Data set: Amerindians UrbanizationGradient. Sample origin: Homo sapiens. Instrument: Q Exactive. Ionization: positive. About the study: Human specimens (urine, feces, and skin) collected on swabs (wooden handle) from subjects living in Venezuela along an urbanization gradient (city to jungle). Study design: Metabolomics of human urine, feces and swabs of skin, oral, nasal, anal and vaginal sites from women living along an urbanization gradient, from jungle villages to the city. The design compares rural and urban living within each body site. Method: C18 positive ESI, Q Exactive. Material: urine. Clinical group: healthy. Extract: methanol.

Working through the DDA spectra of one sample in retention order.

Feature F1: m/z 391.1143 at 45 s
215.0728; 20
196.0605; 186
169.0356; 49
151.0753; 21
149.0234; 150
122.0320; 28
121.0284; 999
Peaks explained: 196.0605 C9H10NO4+, 149.0234 C8H5O3+, 121.0284 C7H5O2+. Composition C18H19N2O8+; not identified further. Estimated probability 0.98.
Structure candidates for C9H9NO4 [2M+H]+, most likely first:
- m-Hydroxyhippuric acid, O=C(O)CNC(=O)c1cccc(O)c1, p=0.30
- Salicyluric acid, O=C(O)CNC(=O)c1ccccc1O, p=0.18
- 4-Hydroxyhippuric acid, O=C(O)CNC(=O)c1ccc(O)cc1, p=0.18
- something else, p=0.34

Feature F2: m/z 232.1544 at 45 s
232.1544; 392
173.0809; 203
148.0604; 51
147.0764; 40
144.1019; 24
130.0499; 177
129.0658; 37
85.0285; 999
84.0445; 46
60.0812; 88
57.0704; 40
Composition C11H22NO4+; not identified further. Class: Fatty Acyls. Estimated probability 1.00.

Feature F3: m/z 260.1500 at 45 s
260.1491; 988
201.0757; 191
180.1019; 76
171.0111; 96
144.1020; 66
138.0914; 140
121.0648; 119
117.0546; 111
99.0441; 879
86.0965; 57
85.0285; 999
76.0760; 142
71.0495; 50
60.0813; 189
Fragments: 201.0757 C9H13O5+, 99.0441 C5H7O2+, 85.0285 C4H5O2+, 60.0813 C3H10N+. Level 3: CAR 5:1;O | C12H21NO5 | [M+H]+.

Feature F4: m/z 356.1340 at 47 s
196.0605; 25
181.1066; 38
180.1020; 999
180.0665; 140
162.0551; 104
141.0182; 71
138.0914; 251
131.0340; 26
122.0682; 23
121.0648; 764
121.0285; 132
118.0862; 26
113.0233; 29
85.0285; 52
Likely formula C16H21NO8 ([M+H]+, ion C16H22NO8+). Class: Organooxygen compounds. Estimated probability 0.98.
Structure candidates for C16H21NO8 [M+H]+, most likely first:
- CC(=O)NCCc1ccc(OC2OC(C(=O)O)C(O)C(O)C2O)cc1 (in silico), p=0.21
- something else, p=0.79

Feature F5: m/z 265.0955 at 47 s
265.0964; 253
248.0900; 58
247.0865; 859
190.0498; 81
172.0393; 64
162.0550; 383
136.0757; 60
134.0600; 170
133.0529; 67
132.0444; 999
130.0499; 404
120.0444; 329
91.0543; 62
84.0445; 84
Likely formula C16H12N2O2 ([M+H]+, ion C16H13N2O2+). Estimated probability 0.99.
Structure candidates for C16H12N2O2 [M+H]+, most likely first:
- 2-(3-oxo-1,2-dihydroindol-2-yl)-1,2-dihydroindol-3-one, O=C1c2ccccc2NC1C1Nc2ccccc2C1=O, p=0.11
- 1-(3-oxo-1,2-dihydroindol-2-yl)-2H-indol-3-one, O=C1CN(C2Nc3ccccc3C2=O)c2ccccc21, p=0.03
- something else, p=0.86

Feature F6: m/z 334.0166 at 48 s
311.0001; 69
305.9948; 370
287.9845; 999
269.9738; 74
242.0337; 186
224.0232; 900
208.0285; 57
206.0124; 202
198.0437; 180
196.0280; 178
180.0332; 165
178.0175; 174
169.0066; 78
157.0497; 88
No annotation.

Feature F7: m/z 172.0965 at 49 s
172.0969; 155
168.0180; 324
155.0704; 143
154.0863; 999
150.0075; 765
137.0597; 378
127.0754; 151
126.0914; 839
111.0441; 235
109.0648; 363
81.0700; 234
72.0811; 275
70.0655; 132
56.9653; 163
Main product ions: 154.0863 C8H12NO2+, 126.0914 C7H12NO+. Composition C8H14NO3+; not identified further. Estimated probability 1.00.

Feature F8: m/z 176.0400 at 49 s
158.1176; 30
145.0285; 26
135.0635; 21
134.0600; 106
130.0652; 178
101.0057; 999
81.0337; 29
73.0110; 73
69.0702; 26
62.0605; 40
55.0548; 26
Unknown.

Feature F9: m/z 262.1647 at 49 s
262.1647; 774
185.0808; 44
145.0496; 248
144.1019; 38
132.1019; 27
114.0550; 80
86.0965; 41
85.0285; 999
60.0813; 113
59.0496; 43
Level 3: CAR 5:0;O | C12H23NO5 | [M+H]+.

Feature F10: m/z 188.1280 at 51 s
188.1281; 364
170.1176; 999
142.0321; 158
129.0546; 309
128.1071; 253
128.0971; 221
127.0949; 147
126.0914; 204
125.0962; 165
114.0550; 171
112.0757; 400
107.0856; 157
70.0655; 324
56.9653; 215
Likely formula C9H17NO3 ([M+H]+, ion C9H18NO3+). Estimated probability 0.82.
Structure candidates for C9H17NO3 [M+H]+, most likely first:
- 8-amino-7-oxononanoic acid, CC(N)C(=O)CCCCCC(=O)O, p=0.24
- something else, p=0.76

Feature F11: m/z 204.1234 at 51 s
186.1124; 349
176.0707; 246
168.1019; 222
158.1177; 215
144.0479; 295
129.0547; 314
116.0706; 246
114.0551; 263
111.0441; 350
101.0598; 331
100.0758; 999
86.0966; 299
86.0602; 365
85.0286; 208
Composition C9H18NO4+; not identified further. Estimated probability 0.99.

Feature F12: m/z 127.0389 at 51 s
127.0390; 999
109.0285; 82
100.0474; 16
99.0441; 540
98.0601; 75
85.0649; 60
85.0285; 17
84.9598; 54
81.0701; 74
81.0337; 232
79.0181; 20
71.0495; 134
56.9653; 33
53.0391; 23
Composition C6H7O3+; not identified further. Estimated probability 1.00.

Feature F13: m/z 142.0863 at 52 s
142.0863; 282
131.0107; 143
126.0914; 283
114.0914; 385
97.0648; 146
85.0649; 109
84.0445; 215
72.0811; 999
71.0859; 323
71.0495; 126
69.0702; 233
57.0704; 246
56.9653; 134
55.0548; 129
Composition C7H12NO2+; not identified further. Estimated probability 1.00.

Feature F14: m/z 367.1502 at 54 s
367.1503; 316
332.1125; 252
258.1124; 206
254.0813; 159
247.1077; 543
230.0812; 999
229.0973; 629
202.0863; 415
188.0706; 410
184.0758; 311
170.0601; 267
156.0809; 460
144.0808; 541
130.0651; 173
Formula C17H22N2O7 ([M+H]+), rings plus double bonds: 8. No structure assigned.

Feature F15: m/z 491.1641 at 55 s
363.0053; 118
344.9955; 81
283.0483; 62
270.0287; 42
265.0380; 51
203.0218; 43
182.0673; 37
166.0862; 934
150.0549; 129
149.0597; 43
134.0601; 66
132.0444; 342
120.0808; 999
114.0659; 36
No annotation.

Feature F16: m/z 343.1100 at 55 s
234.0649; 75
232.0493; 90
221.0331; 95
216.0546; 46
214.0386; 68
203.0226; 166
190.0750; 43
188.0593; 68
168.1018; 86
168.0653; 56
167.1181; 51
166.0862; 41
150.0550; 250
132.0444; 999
Unassigned.

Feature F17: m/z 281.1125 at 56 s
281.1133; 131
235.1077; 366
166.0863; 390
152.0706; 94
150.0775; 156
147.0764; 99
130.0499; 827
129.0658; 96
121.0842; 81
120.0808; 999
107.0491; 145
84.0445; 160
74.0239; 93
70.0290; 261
Main product ions: 130.0499 C5H8NO3+, 120.0808 C8H10N+. Likely formula C13H16N2O5 ([M+H]+, ion C13H17N2O5+). Class: Carboxylic acids and derivatives. Estimated probability 0.97.
Structure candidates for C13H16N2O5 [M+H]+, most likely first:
- 3-hydroxyphenylacetoylglutamine, NC(=O)CCC(NC(=O)Cc1cccc(O)c1)C(=O)O, p=0.10
- NC(=O)CCC(NC(=O)Cc1ccc(O)cc1)C(=O)O (in silico), p=0.06
- something else, p=0.84

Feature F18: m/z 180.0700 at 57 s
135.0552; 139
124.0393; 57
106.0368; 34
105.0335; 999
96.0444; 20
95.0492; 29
Not annotated.

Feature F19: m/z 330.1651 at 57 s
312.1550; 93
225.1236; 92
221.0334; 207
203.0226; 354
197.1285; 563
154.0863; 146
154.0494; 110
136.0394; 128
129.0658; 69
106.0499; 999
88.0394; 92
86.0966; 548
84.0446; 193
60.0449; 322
Main product ions: 197.1285 C10H17N2O2+, 106.0499 C3H8NO3+. Composition C14H24N3O6+; not identified further. Class: Carboxylic acids and derivatives. Estimated probability 1.00.
Structure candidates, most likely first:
- Glu-Leu-Ser, CC(C)CC(NC(=O)C(N)CCC(=O)O)C(=O)NC(CO)C(=O)O as [M+H-H2O]+, p=0.12
- CC(C)CC(NC(=O)C1CCC(=O)N1)C(=O)NC(CO)C(=O)O as [M+H]+ (in silico), p=0.07
- Glu-Ile-Ser, CCC(C)C(NC(=O)C(N)CCC(=O)O)C(=O)NC(CO)C(=O)O as [M+H-H2O]+, p=0.04
- something else, p=0.77

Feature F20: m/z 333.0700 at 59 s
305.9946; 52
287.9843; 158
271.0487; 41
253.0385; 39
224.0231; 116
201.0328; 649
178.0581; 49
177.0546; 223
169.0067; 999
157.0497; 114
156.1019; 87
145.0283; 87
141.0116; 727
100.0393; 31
Unassigned.

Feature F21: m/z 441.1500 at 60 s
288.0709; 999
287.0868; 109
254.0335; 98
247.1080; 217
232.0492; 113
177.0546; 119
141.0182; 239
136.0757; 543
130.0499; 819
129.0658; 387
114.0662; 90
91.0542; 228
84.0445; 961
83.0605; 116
Likely formula C19H24N2O10 ([M+H]+, ion C19H25N2O10+). Class: Carboxylic acids and derivatives. Estimated probability 0.96.
Structure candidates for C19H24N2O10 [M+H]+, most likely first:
- NC(=O)CCC(NC(=O)Cc1ccccc1)C(=O)OC1OC(C(=O)O)C(O)C(O)C1O (in silico), p=0.13
- something else, p=0.87

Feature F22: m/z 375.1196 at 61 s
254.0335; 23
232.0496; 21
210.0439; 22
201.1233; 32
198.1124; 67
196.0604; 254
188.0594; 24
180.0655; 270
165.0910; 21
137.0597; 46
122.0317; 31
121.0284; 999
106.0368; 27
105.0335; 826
No annotation.

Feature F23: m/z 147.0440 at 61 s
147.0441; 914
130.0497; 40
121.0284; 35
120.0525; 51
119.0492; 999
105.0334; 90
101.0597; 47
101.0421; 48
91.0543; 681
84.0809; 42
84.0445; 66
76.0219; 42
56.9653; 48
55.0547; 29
Fragments: 119.0492 C8H7O+, 105.0334 C7H5O+, 91.0543 C7H7+. Composition C9H7O2+; not identified further. Estimated probability 1.00.

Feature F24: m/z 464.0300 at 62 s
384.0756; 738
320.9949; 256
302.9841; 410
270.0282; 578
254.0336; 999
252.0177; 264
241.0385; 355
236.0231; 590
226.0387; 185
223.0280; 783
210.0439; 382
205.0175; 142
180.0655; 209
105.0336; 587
Unknown.

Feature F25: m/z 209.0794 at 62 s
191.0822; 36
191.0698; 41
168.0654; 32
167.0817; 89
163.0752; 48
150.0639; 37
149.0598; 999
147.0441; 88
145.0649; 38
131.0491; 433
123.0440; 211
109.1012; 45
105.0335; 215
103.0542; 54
Composition C11H13O4+; not identified further. Estimated probability 1.00.
Structure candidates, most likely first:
- 5-(3,4-Dihydroxybenzyl)-4,5-dihydrofuran-2(3H)-one, O=C1CCC(Cc2ccc(O)c(O)c2)O1 as [M+H]+, p=0.30
- 4-Hydroxy-(3',4'-dihydroxyphenyl)-valeric acid, O=C(O)CCC(O)Cc1ccc(O)c(O)c1 as [M+H-H2O]+, p=0.11
- something else, p=0.59

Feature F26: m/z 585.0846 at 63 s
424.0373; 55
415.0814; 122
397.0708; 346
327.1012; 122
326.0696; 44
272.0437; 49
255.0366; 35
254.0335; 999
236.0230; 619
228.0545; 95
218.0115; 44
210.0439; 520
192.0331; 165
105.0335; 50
No annotation.

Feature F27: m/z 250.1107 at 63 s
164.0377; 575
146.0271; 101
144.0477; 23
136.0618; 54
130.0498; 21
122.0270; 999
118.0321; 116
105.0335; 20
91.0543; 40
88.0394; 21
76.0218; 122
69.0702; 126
Peaks explained: 164.0377 C5H10NO3S+, 122.0270 C3H8NO2S+, 69.0702 C5H9+. Likely formula C10H19NO4S ([M+H]+, ion C10H20NO4S+). Class: Carboxylic acids and derivatives. Estimated probability 0.95.
Structure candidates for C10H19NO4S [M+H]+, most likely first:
- N-acetylfelinine*, CC(=O)NC(CSC(C)(C)CCO)C(=O)O, p=0.17
- CC(=O)NC(CSCCC(C)(C)O)C(=O)O, p=0.04
- something else, p=0.79

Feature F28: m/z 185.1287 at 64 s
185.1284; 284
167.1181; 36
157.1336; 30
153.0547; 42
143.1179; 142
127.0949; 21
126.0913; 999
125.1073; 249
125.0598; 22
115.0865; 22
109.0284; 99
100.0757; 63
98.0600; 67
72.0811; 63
Composition C9H17N2O2+; not identified further. Estimated probability 0.93.

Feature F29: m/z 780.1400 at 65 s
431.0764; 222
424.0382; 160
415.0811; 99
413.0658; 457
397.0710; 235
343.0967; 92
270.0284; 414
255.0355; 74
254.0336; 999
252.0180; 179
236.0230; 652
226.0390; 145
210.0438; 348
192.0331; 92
Unassigned.

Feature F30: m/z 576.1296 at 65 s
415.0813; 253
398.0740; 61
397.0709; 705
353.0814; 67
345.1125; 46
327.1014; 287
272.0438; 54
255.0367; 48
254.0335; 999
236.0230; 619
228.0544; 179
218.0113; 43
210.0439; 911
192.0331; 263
Unknown.

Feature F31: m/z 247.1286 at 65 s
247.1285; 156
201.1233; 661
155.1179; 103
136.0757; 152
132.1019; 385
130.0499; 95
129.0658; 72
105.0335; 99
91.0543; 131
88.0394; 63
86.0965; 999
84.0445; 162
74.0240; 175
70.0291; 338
Likely formula C10H18N2O5 ([M+H]+, ion C10H19N2O5+). Estimated probability 0.96.
Structure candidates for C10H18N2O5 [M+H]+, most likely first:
- beta-Aspartylleucine, CC(C)CC(NC(=O)CC(N)C(=O)O)C(=O)O, p=0.43
- Asp-Ile, CCC(C)C(NC(=O)C(N)CC(=O)O)C(=O)O, p=0.03
- something else, p=0.54

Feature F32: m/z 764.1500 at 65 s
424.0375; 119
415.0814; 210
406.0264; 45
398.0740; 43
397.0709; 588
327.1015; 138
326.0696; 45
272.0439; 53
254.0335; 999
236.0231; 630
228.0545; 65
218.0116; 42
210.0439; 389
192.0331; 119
No confident match or formula.

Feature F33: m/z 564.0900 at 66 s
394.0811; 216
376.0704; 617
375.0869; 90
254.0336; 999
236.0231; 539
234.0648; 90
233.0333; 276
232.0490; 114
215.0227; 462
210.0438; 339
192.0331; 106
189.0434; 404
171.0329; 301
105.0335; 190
No annotation.
